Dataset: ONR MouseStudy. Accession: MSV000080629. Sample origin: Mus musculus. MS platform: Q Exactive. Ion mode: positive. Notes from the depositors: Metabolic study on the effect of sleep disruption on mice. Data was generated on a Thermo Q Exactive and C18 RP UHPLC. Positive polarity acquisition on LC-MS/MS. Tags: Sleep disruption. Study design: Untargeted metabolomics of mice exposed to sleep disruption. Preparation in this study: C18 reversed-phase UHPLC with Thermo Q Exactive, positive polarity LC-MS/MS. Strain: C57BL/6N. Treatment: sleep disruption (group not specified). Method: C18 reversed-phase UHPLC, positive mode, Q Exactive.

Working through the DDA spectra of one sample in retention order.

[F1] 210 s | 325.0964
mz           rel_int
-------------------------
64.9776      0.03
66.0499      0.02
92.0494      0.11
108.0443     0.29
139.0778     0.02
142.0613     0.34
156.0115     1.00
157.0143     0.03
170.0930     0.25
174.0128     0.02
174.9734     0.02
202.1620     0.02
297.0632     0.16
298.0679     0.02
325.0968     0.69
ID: Likely formula C13H16N4O4S ([M+H]+, ion C13H17N4O4S+). Class: Benzene and substituted derivatives. Estimated probability 0.99.
Candidates for C13H16N4O4S [M+H]+, with the chance of each: CCOc1nc(NS(=O)(=O)c2ccc(N)cc2)cc(OC)n1 (in silico): 0.09; CCOc1cc(NS(=O)(=O)c2ccc(N)cc2)nc(OC)n1 (in silico): 0.05; CCOc1cc(OC)nc(NS(=O)(=O)c2ccc(N)cc2)n1 (in silico): 0.03; not listed: 0.83
Assigned peaks: 325.0968 C13H17N4O4S+ precursor; 170.0930 C7H12N3O2+ (C6H5NO2S lost); 156.0115 C6H6NO2S+ (C7H11N3O2 lost); 142.0613 C5H8N3O2+ (C8H9NO2S lost); 108.0443 C6H6NO+; 92.0494 C6H6N+

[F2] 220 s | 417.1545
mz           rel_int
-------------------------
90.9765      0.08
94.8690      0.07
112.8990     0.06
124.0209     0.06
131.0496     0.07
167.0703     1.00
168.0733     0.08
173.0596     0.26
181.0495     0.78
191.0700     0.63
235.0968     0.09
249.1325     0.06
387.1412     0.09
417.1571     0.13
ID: Composition C22H25O8+; not identified further. Estimated probability 1.00.
Assigned peaks: 417.1571 C22H25O8+ precursor; 235.0968 C13H15O4+ (C9H10O4 lost); 191.0700 C11H11O3+; 181.0495 C9H9O4+; 173.0596 C11H9O2+; 167.0703 C9H11O3+; 131.0496 C9H7O+

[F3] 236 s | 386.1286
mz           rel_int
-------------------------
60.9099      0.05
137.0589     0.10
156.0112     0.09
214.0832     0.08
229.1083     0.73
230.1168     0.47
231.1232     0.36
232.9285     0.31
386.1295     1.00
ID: Likely formula C18H19N5O3S ([M+H]+, ion C18H20N5O3S+). Class: Benzene and substituted derivatives. Estimated probability 0.97.
Candidates for C18H19N5O3S [M+H]+, with the chance of each: Nc1ccc(S(=O)(=O)Nc2nc3ccccc3nc2N2CCOCC2)cc1: 0.11; not listed: 0.89
Assigned peaks: 386.1295 C18H20N5O3S+ precursor; 231.1232 C12H15N4O+ (C6H5NO2S lost); 230.1168 C14H16NO2+ (C4H4N4OS lost); 229.1083 C12H13N4O+ (C6H7NO2S lost); 156.0112 C6H6NO2S+; 137.0589 C8H9O2+

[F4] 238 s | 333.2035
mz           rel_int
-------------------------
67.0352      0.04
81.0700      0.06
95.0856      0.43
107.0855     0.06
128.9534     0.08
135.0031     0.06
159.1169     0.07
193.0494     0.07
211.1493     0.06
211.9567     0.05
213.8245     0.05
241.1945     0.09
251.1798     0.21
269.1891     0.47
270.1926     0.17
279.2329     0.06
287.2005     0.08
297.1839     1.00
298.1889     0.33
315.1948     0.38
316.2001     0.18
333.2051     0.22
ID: Composition C18H30NaO4+; not identified further. Another ion of the same compound would help confirm this. Estimated probability 0.98.
Assigned peaks: 333.2051 C18H30NaO4+ precursor; 241.1945 C18H25+ (H5NaO4 lost); 159.1169 C12H15+ (C6H15NaO4 lost); 107.0855 C8H11+; 95.0856 C7H11+; 81.0700 C6H9+

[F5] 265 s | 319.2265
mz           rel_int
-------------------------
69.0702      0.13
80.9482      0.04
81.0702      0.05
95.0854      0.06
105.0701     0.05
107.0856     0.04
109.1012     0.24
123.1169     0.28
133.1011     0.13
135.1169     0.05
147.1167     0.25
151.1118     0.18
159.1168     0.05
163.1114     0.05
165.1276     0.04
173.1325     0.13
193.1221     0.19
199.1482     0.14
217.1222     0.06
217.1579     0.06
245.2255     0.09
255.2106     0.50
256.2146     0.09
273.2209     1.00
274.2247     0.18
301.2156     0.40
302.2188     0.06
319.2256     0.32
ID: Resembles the [M+H-H2O]+ spectrum of 7-hydroxy-1,4a-dimethyl-9-oxo-7-propan-2-yl-2,3,4,4b,5,6,10,10a-octahydrophenanthrene-1-carboxylic acid (CC(C)C1(O)C=C2C(=O)CC3C(C)(C(=O)O)CCCC3(C)C2CC1, m/z 317.2111); the precursor differs by +H2. (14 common, 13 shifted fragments) That gives C20H31O3+. The formula is firmer than the structure.
Assigned peaks: 319.2256 C20H31O3+ precursor; 301.2156 C20H29O2+ (H2O lost); 273.2209 C19H29O+ (CH2O2 lost); 255.2106 C19H27+ (CH2O2 + H2O lost); 245.2255 C18H29+ (C2H2O3 lost); 217.1579 C15H21O+ (C5H10O2 lost); 199.1482 C15H19+ (C5H12O3 lost); 173.1325 C13H17+ (C7H14O3 lost); 165.1276 C11H17O+ (C9H14O2 lost); 163.1114 C11H15O+ (C9H16O2 lost); 159.1168 C12H15+ (C8H16O3 lost); 151.1118 C10H15O+ (C10H16O2 lost); 147.1167 C11H15+ (C9H16O3 lost); 135.1169 C10H15+ (C10H16O3 lost); 133.1011 C10H13+ (C10H18O3 lost); 123.1169 C9H15+ (C11H16O3 lost); 109.1012 C8H13+; 107.0856 C8H11+; 95.0854 C7H11+; 81.0702 C6H9+

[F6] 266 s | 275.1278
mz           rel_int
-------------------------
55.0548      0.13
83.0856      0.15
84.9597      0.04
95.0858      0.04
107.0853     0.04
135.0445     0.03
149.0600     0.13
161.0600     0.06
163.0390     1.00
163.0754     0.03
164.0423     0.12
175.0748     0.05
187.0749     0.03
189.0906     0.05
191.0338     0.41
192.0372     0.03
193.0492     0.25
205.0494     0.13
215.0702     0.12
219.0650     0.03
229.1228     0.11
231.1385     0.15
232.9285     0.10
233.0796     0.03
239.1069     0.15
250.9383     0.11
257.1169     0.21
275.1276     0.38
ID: Composition C16H19O4+; not identified further. Estimated probability 1.00.
Assigned peaks: 275.1276 C16H19O4+ precursor; 257.1169 C16H17O3+ (H2O lost); 239.1069 C16H15O2+ (2 H2O lost); 231.1385 C15H19O2+ (CO2 lost); 229.1228 C15H17O2+ (CH2O2 lost); 215.0702 C13H11O3+ (C3H8O lost); 205.0494 C11H9O4+ (C5H10 lost); 193.0492 C10H9O4+ (C6H10 lost); 191.0338 C10H7O4+ (C6H12 lost); 189.0906 C12H13O2+ (C4H6O2 lost); 175.0748 C11H11O2+ (C5H8O2 lost); 163.0390 C9H7O3+ (C7H12O lost); 161.0600 C10H9O2+ (C6H10O2 lost); 149.0600 C9H9O2+ (C7H10O2 lost); 95.0858 C7H11+ (C9H8O4 lost); 83.0856 C6H11+ (C10H8O4 lost); 55.0548 C4H7+

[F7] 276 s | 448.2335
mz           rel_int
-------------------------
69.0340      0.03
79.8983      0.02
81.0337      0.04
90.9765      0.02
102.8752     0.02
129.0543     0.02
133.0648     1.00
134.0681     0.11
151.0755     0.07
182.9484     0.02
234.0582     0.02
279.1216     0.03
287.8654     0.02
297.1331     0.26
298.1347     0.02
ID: Likely formula C24H30O7 ([M+NH4]+, ion C24H34NO7+). Class: Benzene and substituted derivatives. Estimated probability 0.90.
Assigned peaks: 297.1331 C15H21O6+ (C9H13NO lost); 151.0755 C9H11O2+; 133.0648 C9H9O+

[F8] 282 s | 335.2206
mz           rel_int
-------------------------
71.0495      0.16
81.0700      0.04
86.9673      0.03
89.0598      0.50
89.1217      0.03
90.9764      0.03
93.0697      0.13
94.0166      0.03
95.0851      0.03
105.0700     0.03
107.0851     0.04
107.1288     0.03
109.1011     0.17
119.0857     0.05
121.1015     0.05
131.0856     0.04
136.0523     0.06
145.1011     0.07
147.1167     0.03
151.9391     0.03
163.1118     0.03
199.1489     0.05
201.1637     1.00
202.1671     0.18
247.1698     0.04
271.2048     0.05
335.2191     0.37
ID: Likely formula C20H30O4 ([M+H]+, ion C20H31O4+). Estimated probability 0.93.
Candidates for C20H30O4 [M+H]+, with the chance of each: CC(C)C1(O)C=C2C(=O)CC3C(C)(C(=O)O)CCCC3(C)C2CC1: 0.08; CC1(C(=O)O)CCCC2(C)C3CC4OC(C)(C)C4(O)C=C3CCC12: 0.04; not listed: 0.88
Assigned peaks: 335.2191 C20H31O4+ precursor; 271.2048 C19H27O+ (CH2O2 + H2O lost); 247.1698 C16H23O2+ (C4H8O2 lost); 201.1637 C15H21+ (C5H10O4 lost); 199.1489 C15H19+ (C5H12O4 lost); 145.1011 C11H13+ (C9H18O4 lost); 121.1015 C9H13+; 119.0857 C9H11+; 109.1011 C8H13+; 107.0851 C8H11+; 93.0697 C7H9+; 81.0700 C6H9+; 71.0495 C4H7O+

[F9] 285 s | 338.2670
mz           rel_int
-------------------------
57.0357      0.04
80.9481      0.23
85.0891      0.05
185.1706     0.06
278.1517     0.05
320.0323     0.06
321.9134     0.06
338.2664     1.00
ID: Not annotated.

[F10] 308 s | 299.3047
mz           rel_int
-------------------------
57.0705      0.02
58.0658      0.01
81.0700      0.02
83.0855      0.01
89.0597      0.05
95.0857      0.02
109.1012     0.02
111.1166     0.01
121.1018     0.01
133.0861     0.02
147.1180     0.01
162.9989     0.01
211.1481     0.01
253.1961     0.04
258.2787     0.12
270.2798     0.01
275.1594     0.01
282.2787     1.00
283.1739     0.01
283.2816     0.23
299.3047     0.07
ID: Likely formula C18H38N2O ([M+H]+, ion C18H39N2O+). Estimated probability 0.81.
Candidates for C18H38N2O [M+H]+, with the chance of each: N-(2-aminoethyl)hexadecanamide, CCCCCCCCCCCCCCCC(=O)NCCN: 0.27; CCCCCCCCCCCCCCC(=O)NCCCN (in silico): 0.08; not listed: 0.65
Assigned peaks: 299.3047 C18H39N2O+ precursor; 282.2787 C18H36NO+ (NH3 lost); 258.2787 C16H36NO+ (C2H3N lost)

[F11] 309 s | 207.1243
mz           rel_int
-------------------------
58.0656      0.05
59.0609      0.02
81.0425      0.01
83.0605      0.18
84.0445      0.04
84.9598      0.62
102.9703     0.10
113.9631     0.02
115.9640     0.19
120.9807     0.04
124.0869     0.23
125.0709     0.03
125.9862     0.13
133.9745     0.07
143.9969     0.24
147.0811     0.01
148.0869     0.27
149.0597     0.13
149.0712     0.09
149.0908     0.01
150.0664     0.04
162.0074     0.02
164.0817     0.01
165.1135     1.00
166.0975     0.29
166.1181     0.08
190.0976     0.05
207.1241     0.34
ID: Composition C10H15N4O+; not identified further. Estimated probability 0.96.
Assigned peaks: 207.1241 C10H15N4O+ precursor; 190.0976 C10H12N3O+ (NH3 lost); 166.0975 C8H12N3O+ (C2H3N lost); 165.1135 C8H13N4+ (C2H2O lost); 150.0664 C7H8N3O+ (C3H7N lost); 149.0712 C8H9N2O+ (C2H6N2 lost); 148.0869 C8H10N3+ (C2H5NO lost); 124.0869 C6H10N3+ (C4H5NO lost); 84.0445 C4H6NO+ (C6H9N3 lost); 83.0605 C4H7N2+ (C6H8N2O lost); 58.0656 C3H8N+ (C7H7N3O lost)

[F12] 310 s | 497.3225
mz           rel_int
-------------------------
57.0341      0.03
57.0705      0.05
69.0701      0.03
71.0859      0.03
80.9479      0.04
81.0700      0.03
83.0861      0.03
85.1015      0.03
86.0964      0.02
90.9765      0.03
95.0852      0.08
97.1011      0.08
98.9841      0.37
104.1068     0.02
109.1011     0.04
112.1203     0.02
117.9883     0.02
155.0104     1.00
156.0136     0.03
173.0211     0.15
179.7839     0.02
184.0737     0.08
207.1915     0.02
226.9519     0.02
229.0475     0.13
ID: Lipid LPG O-18:1 (C24H49O8P, [M+H]+); chains and positions are not fixed. Estimated probability 0.93.
Assigned peaks: 229.0475 C6H14O7P+; 173.0211 C3H10O6P+; 155.0104 C3H8O5P+; 109.1011 C8H13+; 98.9841 H4O4P+; 97.1011 C7H13+; 95.0852 C7H11+; 57.0705 C4H9+
